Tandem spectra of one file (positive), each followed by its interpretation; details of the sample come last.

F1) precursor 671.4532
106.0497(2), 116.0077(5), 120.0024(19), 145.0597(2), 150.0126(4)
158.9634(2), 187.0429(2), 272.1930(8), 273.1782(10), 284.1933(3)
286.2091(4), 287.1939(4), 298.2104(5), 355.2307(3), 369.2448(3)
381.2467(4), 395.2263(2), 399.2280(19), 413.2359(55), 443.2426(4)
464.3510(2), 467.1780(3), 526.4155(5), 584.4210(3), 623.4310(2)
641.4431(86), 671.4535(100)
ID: Unassigned. Observed at 12.7 min.

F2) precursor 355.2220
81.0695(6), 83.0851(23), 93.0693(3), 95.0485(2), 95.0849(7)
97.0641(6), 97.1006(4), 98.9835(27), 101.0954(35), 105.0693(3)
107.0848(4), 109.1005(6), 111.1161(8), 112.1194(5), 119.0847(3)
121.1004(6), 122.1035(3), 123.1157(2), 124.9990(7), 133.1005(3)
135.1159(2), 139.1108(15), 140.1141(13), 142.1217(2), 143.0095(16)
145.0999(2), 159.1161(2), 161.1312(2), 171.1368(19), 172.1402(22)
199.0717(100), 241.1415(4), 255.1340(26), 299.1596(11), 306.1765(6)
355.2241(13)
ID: C16H36O6P+; most likely C16H35O6P as [M+H]+. No structure assigned. Class: Organic phosphoric acids and derivatives. Observed at 10.2 min.
Peak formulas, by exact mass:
355.2241 C16H36O6P+ (precursor)
299.1596 C12H28O6P+ loss of C4H8
255.1340 C10H24O5P+
199.0717 C6H16O5P+
171.1368 C10H19O2+
143.0095 C2H8O5P+
139.1108 C9H15O+
124.9990 C2H6O4P+
121.1004 C9H13+
111.1161 C8H15+
109.1005 C8H13+
101.0954 C6H13O+
98.9835 H4O4P+
97.1006 C7H13+
97.0641 C6H9O+
95.0849 C7H11+
83.0851 C6H11+
81.0695 C6H9+
Candidates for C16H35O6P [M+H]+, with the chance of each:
CCCCOCCOP(=O)(OCCCC)OCCOCCCC (in silico), p=0.22
something else, p=0.78

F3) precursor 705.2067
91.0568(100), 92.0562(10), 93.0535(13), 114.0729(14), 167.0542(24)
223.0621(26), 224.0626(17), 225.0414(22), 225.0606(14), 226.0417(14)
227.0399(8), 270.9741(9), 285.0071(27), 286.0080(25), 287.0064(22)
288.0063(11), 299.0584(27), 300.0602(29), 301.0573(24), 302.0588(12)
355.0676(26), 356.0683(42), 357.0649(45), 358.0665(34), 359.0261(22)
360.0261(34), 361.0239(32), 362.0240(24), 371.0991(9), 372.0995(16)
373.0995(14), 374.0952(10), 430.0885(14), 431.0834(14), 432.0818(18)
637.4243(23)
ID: No annotation. Observed at 11.8 min.

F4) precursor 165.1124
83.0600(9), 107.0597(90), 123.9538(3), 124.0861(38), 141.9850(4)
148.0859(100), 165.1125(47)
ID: Composition C8H13N4+; not identified further. Observed at 13.1 min.
Peak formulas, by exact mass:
165.1125 C8H13N4+ (precursor)
148.0859 C8H10N3+ loss of NH3
124.0861 C6H10N3+ loss of C2H3N
107.0597 C6H7N2+ loss of C2H6N2
83.0600 C4H7N2+ loss of C4H6N2

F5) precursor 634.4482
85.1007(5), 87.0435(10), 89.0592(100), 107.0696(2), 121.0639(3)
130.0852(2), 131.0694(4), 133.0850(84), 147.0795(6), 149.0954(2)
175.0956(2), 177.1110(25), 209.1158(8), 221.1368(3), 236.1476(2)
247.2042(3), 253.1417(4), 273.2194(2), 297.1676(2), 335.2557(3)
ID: Tentative: Nonoxynol-9 (C33H60O10, [M+NH4]+), CCCCCCCCCc1ccc(OCCOCCOCCOCCOCCOCCOCCOCCOCCO)cc1, or a close isomer. (Benzenoids > Phenol ethers). Observed at 10.1 min.
Peak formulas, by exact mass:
335.2557 C21H35O3+
273.2194 C19H29O+
247.2042 C17H27O+
221.1368 C10H21O5+
209.1158 C12H17O3+
177.1110 C8H17O4+
175.0956 C8H15O4+
149.0954 C10H13O+
147.0795 C10H11O+
133.0850 C6H13O3+
131.0694 C6H11O3+
121.0639 C8H9O+
107.0696 C4H11O3+
89.0592 C4H9O2+
87.0435 C4H7O2+
85.1007 C6H13+

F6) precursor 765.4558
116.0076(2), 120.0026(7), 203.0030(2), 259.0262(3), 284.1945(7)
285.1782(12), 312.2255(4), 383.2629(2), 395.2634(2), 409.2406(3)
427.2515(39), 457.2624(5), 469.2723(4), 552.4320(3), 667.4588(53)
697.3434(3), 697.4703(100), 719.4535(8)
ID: Unknown. Observed at 12.9 min.

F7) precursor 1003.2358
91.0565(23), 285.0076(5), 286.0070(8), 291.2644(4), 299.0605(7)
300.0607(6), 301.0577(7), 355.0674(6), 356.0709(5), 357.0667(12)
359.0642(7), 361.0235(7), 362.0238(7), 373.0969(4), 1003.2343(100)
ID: Unassigned. Observed at 11.6 min.

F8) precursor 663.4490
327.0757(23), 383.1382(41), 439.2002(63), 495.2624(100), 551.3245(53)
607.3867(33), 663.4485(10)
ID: Tris(2,4-di-tert-butylphenyl)phosphate, C42H63O4P, [M+H]+, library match (level 2). SMILES CC(C)(C)c1ccc(OP(=O)(Oc2ccc(C(C)(C)C)cc2C(C)(C)C)Oc2ccc(C(C)(C)C)cc2C(C)(C)C)c(C(C)(C)C)c1. Class: Organic acids and derivatives / Organic phosphoric acids and derivatives. Observed at 12.2 min.
Peak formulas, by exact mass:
663.4485 C42H64O4P+ (precursor)
607.3867 C38H56O4P+ loss of C4H8
551.3245 C34H48O4P+
495.2624 C30H40O4P+
439.2002 C26H32O4P+
383.1382 C22H24O4P+

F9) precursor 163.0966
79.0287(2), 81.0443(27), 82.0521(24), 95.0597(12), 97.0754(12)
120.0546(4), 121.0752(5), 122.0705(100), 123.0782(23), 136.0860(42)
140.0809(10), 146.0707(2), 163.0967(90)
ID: Composition C8H11N4+; not identified further. Observed at 12.0 min.
Peak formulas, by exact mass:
163.0967 C8H11N4+ (precursor)
136.0860 C7H10N3+ loss of HCN
123.0782 C6H9N3+•
122.0705 C6H8N3+ loss of C2H3N
121.0752 C7H9N2+ loss of CH2N2
120.0546 C6H6N3+ loss of C2H5N
97.0754 C5H9N2+ loss of C3H2N2
95.0597 C5H7N2+ loss of C3H4N2
81.0443 C4H5N2+ loss of C4H6N2

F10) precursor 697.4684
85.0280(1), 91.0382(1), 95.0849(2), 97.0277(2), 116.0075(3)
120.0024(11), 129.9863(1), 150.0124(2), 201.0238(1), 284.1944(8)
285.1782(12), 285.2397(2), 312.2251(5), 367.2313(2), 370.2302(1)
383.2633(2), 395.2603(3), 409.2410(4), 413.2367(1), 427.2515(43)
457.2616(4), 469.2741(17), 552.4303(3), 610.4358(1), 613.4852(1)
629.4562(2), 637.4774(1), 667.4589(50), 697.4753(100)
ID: Unassigned. Observed at 12.9 min.

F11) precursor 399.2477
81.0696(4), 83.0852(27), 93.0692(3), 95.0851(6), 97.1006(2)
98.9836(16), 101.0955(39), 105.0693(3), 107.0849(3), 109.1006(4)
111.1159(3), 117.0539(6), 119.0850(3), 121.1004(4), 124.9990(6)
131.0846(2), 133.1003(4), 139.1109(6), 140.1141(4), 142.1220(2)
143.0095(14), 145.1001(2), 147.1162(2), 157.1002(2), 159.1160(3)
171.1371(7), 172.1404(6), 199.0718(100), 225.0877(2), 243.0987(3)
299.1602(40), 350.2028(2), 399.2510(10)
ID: Level 3: C18H39O7P | [M+H]+ | Tri(butoxyethyl)phosphate or isomer | O(CCOCCCC)P(=O)(OCCOCCCC)OCCOCCCC. Belongs to Organic acids and derivatives > Organic phosphoric acids and derivatives. Observed at 10.4 min.
Peak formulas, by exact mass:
399.2510 C18H40O7P+ (precursor)
299.1602 C12H28O6P+
225.0877 C8H18O5P+
199.0718 C6H16O5P+
143.0095 C2H8O5P+
124.9990 C2H6O4P+
101.0955 C6H13O+
98.9836 H4O4P+
83.0852 C6H11+

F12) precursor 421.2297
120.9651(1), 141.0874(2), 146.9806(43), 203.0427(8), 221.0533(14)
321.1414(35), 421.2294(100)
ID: C18H39NaO7P+; most likely C18H39O7P as [M+Na]+. No structure assigned. Class: Organic phosphoric acids and derivatives. Observed at 10.3 min.
Peak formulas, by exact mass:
421.2294 C18H39NaO7P+ (precursor)
321.1414 C12H27NaO6P+
221.0533 C6H15NaO5P+
203.0427 C6H13NaO4P+
146.9806 C2H5NaO4P+
141.0874 C6H14NaO2+
Candidates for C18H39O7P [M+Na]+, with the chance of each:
Tri(butoxyethyl)phosphate, CCCCOCCOP(=O)(OCCOCCCC)OCCOCCCC, p=0.17
something else, p=0.83

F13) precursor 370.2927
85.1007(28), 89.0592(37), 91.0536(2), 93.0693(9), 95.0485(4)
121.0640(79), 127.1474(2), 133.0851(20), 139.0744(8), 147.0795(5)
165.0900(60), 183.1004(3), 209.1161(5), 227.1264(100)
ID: C21H40NO4+; most likely C21H36O4 as [M+NH4]+. No structure assigned. Class: Phenol ethers. Observed at 10.6 min.
Peak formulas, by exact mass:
227.1264 C12H19O4+
165.0900 C10H13O2+
147.0795 C10H11O+
139.0744 C8H11O2+
121.0640 C8H9O+
93.0693 C7H9+
85.1007 C6H13+
Candidates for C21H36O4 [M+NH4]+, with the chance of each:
CCCCCCC(C)(C)c1ccc(OCCOCCOCCO)cc1, p=0.29
something else, p=0.71

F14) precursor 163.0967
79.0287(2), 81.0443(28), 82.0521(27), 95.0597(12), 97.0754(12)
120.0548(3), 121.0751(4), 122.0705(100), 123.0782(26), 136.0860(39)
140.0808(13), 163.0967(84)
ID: Composition C8H11N4+; not identified further. Observed at 11.2 min.
Peak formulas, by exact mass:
163.0967 C8H11N4+ (precursor)
136.0860 C7H10N3+ loss of HCN
123.0782 C6H9N3+•
122.0705 C6H8N3+ loss of C2H3N
121.0751 C7H9N2+ loss of CH2N2
97.0754 C5H9N2+ loss of C3H2N2
95.0597 C5H7N2+ loss of C3H4N2
81.0443 C4H5N2+ loss of C4H6N2

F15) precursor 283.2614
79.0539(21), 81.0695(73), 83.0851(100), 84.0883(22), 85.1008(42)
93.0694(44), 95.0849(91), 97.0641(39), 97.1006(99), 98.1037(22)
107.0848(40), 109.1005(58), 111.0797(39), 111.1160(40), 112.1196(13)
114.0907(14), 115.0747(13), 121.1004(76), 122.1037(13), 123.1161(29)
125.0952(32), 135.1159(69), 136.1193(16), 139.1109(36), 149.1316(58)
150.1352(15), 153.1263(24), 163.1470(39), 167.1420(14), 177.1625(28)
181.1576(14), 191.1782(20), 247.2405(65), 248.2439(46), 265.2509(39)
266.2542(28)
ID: Composition C18H35O2+; not identified further. Observed at 11.0 min.
Peak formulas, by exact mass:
265.2509 C18H33O+ loss of H2O
247.2405 C18H31+ loss of 2 H2O
181.1576 C12H21O+
167.1420 C11H19O+
153.1263 C10H17O+
149.1316 C11H17+
139.1109 C9H15O+
135.1159 C10H15+
125.0952 C8H13O+
123.1161 C9H15+
121.1004 C9H13+
115.0747 C6H11O2+
111.1160 C8H15+
111.0797 C7H11O+
109.1005 C8H13+
107.0848 C8H11+
97.1006 C7H13+
97.0641 C6H9O+
95.0849 C7H11+
93.0694 C7H9+
85.1008 C6H13+
83.0851 C6H11+
81.0695 C6H9+
79.0539 C6H7+

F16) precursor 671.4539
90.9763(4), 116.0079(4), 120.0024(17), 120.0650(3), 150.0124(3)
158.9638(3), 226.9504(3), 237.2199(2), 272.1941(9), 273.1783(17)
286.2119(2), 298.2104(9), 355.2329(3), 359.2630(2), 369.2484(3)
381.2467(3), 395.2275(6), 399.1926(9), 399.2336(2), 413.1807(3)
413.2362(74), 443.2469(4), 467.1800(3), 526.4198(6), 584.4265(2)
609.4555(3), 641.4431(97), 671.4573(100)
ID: Not annotated. Observed at 12.8 min.

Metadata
Source given for the study: environmental samples
Mass spectrometer: Q Exactive
Study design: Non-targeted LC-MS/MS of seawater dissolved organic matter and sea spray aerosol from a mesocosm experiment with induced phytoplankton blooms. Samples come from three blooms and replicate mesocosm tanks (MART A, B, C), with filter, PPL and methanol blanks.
Sample: setting: BEAST 2018 mesocosm experiment; material: seawater dissolved organic matter; bloom: 3; extract: PPL solid-phase extraction
Dataset: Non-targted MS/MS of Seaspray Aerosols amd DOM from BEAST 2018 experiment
